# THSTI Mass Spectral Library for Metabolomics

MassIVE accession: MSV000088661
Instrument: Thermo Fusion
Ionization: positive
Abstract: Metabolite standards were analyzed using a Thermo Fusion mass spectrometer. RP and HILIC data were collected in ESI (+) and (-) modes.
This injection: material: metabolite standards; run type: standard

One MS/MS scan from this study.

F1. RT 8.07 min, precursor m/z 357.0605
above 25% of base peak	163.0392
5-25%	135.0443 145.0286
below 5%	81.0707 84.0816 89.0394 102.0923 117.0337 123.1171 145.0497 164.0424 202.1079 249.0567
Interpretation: Likely formula C18H12O8 ([M+H]+, ion C18H13O8+). (p = 0.95).
Chance of each structure for C18H12O8 [M+H]+: O=C(C=Cc1ccc(O)c(O)c1)Oc1coc2cc(O)cc(O)c2c1=O (in silico): 0.14; other: 0.86
Peaks: 117.0337 C8H5O+; 135.0443 C8H7O2+; 145.0286 C9H5O2+; 163.0392 C9H7O3+
